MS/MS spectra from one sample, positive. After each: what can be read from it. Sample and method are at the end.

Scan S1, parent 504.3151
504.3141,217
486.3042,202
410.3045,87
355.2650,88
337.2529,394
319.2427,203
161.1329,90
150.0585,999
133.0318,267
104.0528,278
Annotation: Composition C29H46NO4S+; not identified further. Class: Steroids and steroid derivatives. (p = 0.99). RT = 235 s

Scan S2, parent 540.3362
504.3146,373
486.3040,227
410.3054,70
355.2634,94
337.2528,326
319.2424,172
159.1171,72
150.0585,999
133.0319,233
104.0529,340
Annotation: Fragments: 504.3146 C29H46NO4S+, 150.0585 C5H12NO2S+, 133.0319 C5H9O2S+, 104.0529 C4H10NS+. Likely formula C29H49NO6S ([M+H]+, ion C29H50NO6S+). (p = 0.98). RT = 235 s

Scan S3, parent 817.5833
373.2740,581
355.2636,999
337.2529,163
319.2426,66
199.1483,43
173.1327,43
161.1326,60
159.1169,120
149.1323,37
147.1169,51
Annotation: Fragments: 373.2740 C24H37O3+, 355.2636 C24H35O2+, 337.2529 C24H33O+. Composition C48H81O10+; not identified further. Class: Steroids and steroid derivatives. (p = 1.00). RT = 237 s.
Possible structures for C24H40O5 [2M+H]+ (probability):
  Muricholic acid, CC(CCC(=O)O)C1CCC2C3C(O)C(O)C4CC(O)CCC4(C)C3CCC12C: 0.30
  none of these: 0.70

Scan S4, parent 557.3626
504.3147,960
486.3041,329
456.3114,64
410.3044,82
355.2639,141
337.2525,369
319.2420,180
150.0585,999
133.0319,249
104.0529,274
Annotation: Fragment formulas: 504.3147 C29H46NO4S+, 150.0585 C5H12NO2S+. Likely formula C29H49NO6S ([M+NH4]+, ion C29H53N2O6S+). (p = 0.98). RT = 237 s.
Possible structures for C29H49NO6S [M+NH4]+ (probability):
  Met-bMCA, CSCCC(NC(=O)CCC(C)C1CCC2C3C(O)C(O)C4CC(O)CCC4(C)C3CCC12C)C(=O)O (in silico): 0.18
  none of these: 0.82

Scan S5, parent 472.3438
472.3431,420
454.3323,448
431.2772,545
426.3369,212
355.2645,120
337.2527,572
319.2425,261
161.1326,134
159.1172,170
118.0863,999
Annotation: Assigned ions: 337.2527 C24H33O+, 118.0863 C5H12NO2+. Formula only (level 4): ion C29H46NO4+; adduct uncertain. RT = 238 s

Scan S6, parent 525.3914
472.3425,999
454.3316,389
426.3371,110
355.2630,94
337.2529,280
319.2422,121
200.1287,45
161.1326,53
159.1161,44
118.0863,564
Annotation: Fragments: 472.3425 C29H46NO4+, 454.3316 C29H44NO3+, 426.3371 C28H44NO2+, 200.1287 C10H18NO3+, 161.1326 C12H17+, 118.0863 C5H12NO2+. Likely formula C29H49NO6 ([M+NH4]+, ion C29H53N2O6+). (p = 0.99). RT = 238 s.
Possible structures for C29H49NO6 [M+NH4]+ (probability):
  Val-gMCA, CC(C)C(NC(=O)CCC(C)C1CCC2C3C(O)C(O)C4CC(O)CCC4(C)C3CCC12C)C(=O)O (in silico): 0.19
  none of these: 0.81

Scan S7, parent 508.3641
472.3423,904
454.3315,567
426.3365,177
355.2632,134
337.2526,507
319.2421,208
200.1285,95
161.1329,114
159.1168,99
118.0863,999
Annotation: Assigned ions: 472.3423 C29H46NO4+, 454.3315 C29H44NO3+, 426.3365 C28H44NO2+, 161.1329 C12H17+, 159.1168 C12H15+, 118.0863 C5H12NO2+. Likely formula C29H49NO6 ([M+H]+, ion C29H50NO6+). (p = 0.93). RT = 240 s

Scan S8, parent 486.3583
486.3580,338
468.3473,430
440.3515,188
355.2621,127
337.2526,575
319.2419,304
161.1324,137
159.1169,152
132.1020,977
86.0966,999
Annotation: Main product ions: 468.3473 C30H46NO3+, 440.3515 C29H46NO2+, 337.2526 C24H33O+, 159.1169 C12H15+, 132.1020 C6H14NO2+, 86.0966 C5H12N+. Composition C30H48NO4+; not identified further. (p = 1.00). RT = 254 s

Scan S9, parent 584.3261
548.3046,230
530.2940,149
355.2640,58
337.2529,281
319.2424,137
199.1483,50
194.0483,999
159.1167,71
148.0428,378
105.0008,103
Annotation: Main product ions: 337.2529 C24H33O+, 194.0483 C6H12NO4S+, 148.0428 C5H10NO2S+. Level 3: related to the [M+H]+ ion of Met-bMCA, CSCCC(NC(=O)CCC(C)C1CCC2C3C(O)C(O)C4CC(O)CCC4(C)C3CCC12C)C(=O)O, with +CO2 (+43.9898 Da). Formula C30H49NO8S, [M+H]+. Reads as a carboxyl group added. The formula is firmer than the structure. RT = 255 s

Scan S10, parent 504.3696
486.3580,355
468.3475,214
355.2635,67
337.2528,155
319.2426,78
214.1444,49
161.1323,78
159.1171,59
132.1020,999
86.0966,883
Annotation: Peaks explained: 132.1020 C6H14NO2+, 86.0966 C5H12N+. Likely formula C30H49NO5 ([M+H]+, ion C30H50NO5+). (p = 0.97). RT = 255 s.
Possible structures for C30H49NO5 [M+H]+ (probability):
  7-oxoisoleucinolithocholic acid, CCC(C)C(NC(=O)CCC(C)C1CCC2C3C(=O)CC4CC(O)CCC4(C)C3CCC12C)C(=O)O: 0.24
  7-oxoleucinolithocholic acid, CC(C)CC(NC(=O)CCC(C)C1CCC2C3C(=O)CC4CC(O)CCC4(C)C3CCC12C)C(=O)O: 0.15
  none of these: 0.61

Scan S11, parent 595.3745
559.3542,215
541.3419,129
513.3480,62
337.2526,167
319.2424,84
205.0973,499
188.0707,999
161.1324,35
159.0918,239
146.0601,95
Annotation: Assigned ions: 559.3542 C35H47N2O4+, 541.3419 C35H45N2O3+, 337.2526 C24H33O+, 205.0973 C11H13N2O2+, 188.0707 C11H10NO2+, 159.0918 C10H11N2+. Likely formula C35H50N2O6 ([M+H]+, ion C35H51N2O6+). Class: Steroids and steroid derivatives. (p = 0.98). RT = 256 s

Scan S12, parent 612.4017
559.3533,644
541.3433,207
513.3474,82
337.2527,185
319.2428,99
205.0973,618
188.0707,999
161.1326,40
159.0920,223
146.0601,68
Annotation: Fragment formulas: 559.3533 C35H47N2O4+, 541.3433 C35H45N2O3+, 337.2527 C24H33O+, 205.0973 C11H13N2O2+, 188.0707 C11H10NO2+, 159.0920 C10H11N2+. Likely formula C35H50N2O6 ([M+NH4]+, ion C35H54N3O6+). (p = 0.98). RT = 257 s.
Possible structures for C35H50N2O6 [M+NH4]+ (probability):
  Trp-CA, CC(CCC(=O)NC(Cc1c[nH]c2ccccc12)C(=O)O)C1CCC2C3C(O)CC4CC(O)CCC4(C)C3CC(O)C12C: 0.22
  Trp-bMCA, CC(CCC(=O)NC(Cc1c[nH]c2ccccc12)C(=O)O)C1CCC2C3C(O)C(O)C4CC(O)CCC4(C)C3CCC12C (in silico): 0.13
  none of these: 0.65

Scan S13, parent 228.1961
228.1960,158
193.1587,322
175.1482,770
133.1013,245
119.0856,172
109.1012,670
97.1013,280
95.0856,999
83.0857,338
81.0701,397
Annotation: Peaks explained: 175.1482 C13H19+, 109.1012 C8H13+, 95.0856 C7H11+. Composition C13H26NO2+; not identified further. (p = 1.00). RT = 258 s

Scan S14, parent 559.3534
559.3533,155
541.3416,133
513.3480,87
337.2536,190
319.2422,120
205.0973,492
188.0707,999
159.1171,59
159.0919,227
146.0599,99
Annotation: Assigned ions: 541.3416 C35H45N2O3+, 337.2536 C24H33O+, 319.2422 C24H31+, 205.0973 C11H13N2O2+, 188.0707 C11H10NO2+, 159.0919 C10H11N2+. Composition C35H47N2O4+; not identified further. (p = 1.00). RT = 258 s

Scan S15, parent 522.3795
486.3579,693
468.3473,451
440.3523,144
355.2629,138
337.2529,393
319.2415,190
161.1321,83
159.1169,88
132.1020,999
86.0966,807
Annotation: Main product ions: 132.1020 C6H14NO2+, 86.0966 C5H12N+. Likely formula C30H51NO6 ([M+H]+, ion C30H52NO6+). (p = 0.93). RT = 258 s.
Possible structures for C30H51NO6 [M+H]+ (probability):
  CC(C)CC(NC(=O)CCC(C)C1CCC2C3C(O)C(O)C4CC(O)CCC4(C)C3CCC12C)C(=O)O (in silico): 0.20
  Ile/Leu-gMCA, CCC(C)C(NC(=O)CCC(C)C1CCC2C3C(O)C(O)C4CC(O)CCC4(C)C3CCC12C)C(=O)O (in silico): 0.03
  none of these: 0.77

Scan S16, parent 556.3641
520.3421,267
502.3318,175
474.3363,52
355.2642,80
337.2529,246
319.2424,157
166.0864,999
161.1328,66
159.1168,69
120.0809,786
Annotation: Assigned ions: 520.3421 C33H46NO4+, 166.0864 C9H12NO2+, 120.0809 C8H10N+. Phe-CA, CC(CCC(=O)NC(Cc1ccccc1)C(=O)O)C1CCC2C3C(O)CC4CC(O)CCC4(C)C3CC(O)C12C or a close isomer (C33H49NO6, [M+H]+). (p = 0.92). RT = 260 s

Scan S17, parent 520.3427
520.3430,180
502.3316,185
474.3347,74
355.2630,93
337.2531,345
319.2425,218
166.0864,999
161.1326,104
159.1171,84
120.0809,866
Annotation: Peaks explained: 337.2531 C24H33O+, 166.0864 C9H12NO2+, 120.0809 C8H10N+. Composition C33H46NO4+; not identified further. (p = 1.00). RT = 260 s

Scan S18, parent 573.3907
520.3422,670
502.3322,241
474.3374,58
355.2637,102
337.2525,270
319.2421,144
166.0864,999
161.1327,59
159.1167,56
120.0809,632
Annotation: Fragment formulas: 520.3422 C33H46NO4+, 166.0864 C9H12NO2+, 120.0809 C8H10N+. Likely formula C33H49NO6 ([M+NH4]+, ion C33H53N2O6+). Class: Steroids and steroid derivatives. (p = 0.97). RT = 261 s.
Possible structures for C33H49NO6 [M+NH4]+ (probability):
  Phe-CA, CC(CCC(=O)NC(Cc1ccccc1)C(=O)O)C1CCC2C3C(O)CC4CC(O)CCC4(C)C3CC(O)C12C: 0.20
  Phe-gMCA, CC(CCC(=O)NC(Cc1ccccc1)C(=O)O)C1CCC2C3C(O)C(O)C4CC(O)CCC4(C)C3CCC12C (in silico): 0.16
  none of these: 0.64

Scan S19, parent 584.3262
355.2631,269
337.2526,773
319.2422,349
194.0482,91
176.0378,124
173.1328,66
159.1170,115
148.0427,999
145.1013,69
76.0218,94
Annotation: Assigned ions: 355.2631 C24H35O2+, 337.2526 C24H33O+, 319.2422 C24H31+, 148.0427 C5H10NO2S+. Ion C30H50NO8S+; neutral C30H49NO8S, RDBE 7; structure open. RT = 281 s

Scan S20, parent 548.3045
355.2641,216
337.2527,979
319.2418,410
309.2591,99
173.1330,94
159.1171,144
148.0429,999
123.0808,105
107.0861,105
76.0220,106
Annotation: Fragment formulas: 337.2527 C24H33O+, 319.2418 C24H31+, 148.0429 C5H10NO2S+. Level 4: C30H46NO6S+. RT = 283 s

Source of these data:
MS platform: Q Exactive
Preparation in this study: Bile acids coupled to amino acids using ethyl chloroformate and triethylamine with NaHCO3 or NaOH; mixtures analysed by positive mode LC-MS/MS on a Q Exactive.
Material: synthetic conjugated bile acid mixture (bile acids CA, CDCA, DCA, HDCA, UDCA, aMCA, bMCA, gMCA with amino acids)
Method: Q Exactive, positive mode LC-MS/MS
Run type: standard
Study: Synthetic Conjugated Bile Acid Mixtures qexactive
